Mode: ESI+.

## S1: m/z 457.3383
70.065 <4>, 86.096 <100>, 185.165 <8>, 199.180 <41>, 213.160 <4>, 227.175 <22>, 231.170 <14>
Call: Ion formula C23H45N4O5+; adduct and structure open. Retention 226 s.
Peak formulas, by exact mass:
86.096: C5H12N+
185.165: C10H21N2O+
199.180: C11H23N2O+
213.160: C11H21N2O2+
227.175: C12H23N2O2+
231.170: C11H23N2O3+

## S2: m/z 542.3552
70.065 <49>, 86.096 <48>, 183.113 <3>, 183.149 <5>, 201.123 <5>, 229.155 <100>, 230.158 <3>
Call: Ion formula C26H48N5O7+; adduct and structure open. Likely class: Polypeptides. Retention 227 s.
Peak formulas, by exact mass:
70.065: C4H8N+
86.096: C5H12N+
183.149: C10H19N2O+
201.123: C9H17N2O3+
229.155: C11H21N2O3+

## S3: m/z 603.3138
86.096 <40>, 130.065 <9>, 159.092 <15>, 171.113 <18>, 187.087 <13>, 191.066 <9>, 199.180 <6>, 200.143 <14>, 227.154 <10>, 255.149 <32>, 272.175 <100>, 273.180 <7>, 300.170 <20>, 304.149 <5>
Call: Ion formula C29H43N6O8+; adduct and structure open. Likely class: Polypeptides. Retention 221 s.
Peak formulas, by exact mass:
86.096: C5H12N+
130.065: C9H8N+
159.092: C10H11N2+
171.113: C8H15N2O2+
187.087: C11H11N2O+
191.066: C6H11N2O5+
199.180: C11H23N2O+
200.143: C14H18N+
227.154: C15H19N2+
255.149: C16H19N2O+
272.175: C16H22N3O+
300.170: C17H22N3O2+
304.149: C12H22N3O6+

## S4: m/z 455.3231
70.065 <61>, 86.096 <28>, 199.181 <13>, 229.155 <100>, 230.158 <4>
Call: Ion formula C23H43N4O5+; adduct and structure open. Likely class: Polypeptides. Retention 222 s.
Peak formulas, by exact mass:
70.065: C4H8N+
86.096: C5H12N+
199.181: C11H23N2O+
229.155: C11H21N2O3+

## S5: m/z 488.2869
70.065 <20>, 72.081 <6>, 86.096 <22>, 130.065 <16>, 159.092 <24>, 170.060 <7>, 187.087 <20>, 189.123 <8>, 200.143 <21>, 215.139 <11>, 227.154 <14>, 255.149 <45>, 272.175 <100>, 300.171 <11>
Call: Ion C25H38N5O5+, likely [M+H]+ of C25H37N5O5; structure open. Likely class: Polypeptides. Retention 227 s.
Possible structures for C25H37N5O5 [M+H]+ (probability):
6% CC(C)CC(NC(=O)C(N)Cc1c[nH]c2ccccc12)C(=O)NC(CC(C)C)C(=O)NCC(=O)O (in silico)
5% CCC(C)C(NC(=O)C(N)Cc1c[nH]c2ccccc12)C(=O)NC(CC(C)C)C(=O)NCC(=O)O (in silico)
89% not listed
Peak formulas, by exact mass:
70.065: C4H8N+
72.081: C4H10N+
86.096: C5H12N+
130.065: C9H8N+
159.092: C10H11N2+
170.060: C11H8NO+
187.087: C11H11N2O+
189.123: C8H17N2O3+
200.143: C14H18N+
215.139: C10H19N2O3+
227.154: C15H19N2+
255.149: C16H19N2O+
272.175: C16H22N3O+
300.171: C17H22N3O2+ (loss of C8H16N2O3)

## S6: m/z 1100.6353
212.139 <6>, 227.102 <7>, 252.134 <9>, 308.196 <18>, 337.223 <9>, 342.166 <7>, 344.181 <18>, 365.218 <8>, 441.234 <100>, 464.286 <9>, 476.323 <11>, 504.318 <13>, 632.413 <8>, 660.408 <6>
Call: No confident match or formula. Retention 225 s.

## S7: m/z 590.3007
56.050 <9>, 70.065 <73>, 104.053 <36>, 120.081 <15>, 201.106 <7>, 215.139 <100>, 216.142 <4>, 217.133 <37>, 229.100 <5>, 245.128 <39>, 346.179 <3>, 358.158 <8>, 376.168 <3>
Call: Ion C29H44N5O6S+, likely [M+H]+ of C29H43N5O6S; structure open. Likely class: Polypeptides. Retention 221 s.
Possible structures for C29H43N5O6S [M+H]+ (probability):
14% CSCCC(N)C(=O)N1CCCC1C(=O)NC(Cc1ccccc1)C(=O)N1CCCC1C(=O)NC(C(=O)O)C(C)C (in silico)
4% CSCCC(NC(=O)C1CCCN1C(=O)C(N)Cc1ccccc1)C(=O)N1CCCC1C(=O)NC(C(=O)O)C(C)C (in silico)
82% not listed
Peak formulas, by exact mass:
56.050: C3H6N+
70.065: C4H8N+
104.053: C4H10NS+
120.081: C8H10N+
201.106: C9H17N2OS+
215.139: C10H19N2O3+
217.133: C13H17N2O+
245.128: C14H17N2O2+
358.158: C19H24N3O2S+

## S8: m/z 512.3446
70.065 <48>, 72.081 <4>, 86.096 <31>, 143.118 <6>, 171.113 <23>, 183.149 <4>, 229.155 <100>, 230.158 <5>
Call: Ion formula C25H46N5O6+; adduct and structure open. Retention 221 s.
Peak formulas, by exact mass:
70.065: C4H8N+
72.081: C4H10N+
86.096: C5H12N+
143.118: C7H15N2O+
171.113: C8H15N2O2+
183.149: C10H19N2O+
229.155: C11H21N2O3+

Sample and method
Source given for the study: Mammalia
Mass spectrometer: Q Exactive
Extract: 50% methanol
Material: in vitro digested food
Method: LC-MS/MS, Q Exactive, DDA
Project: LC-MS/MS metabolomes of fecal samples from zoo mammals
Tags: Feces
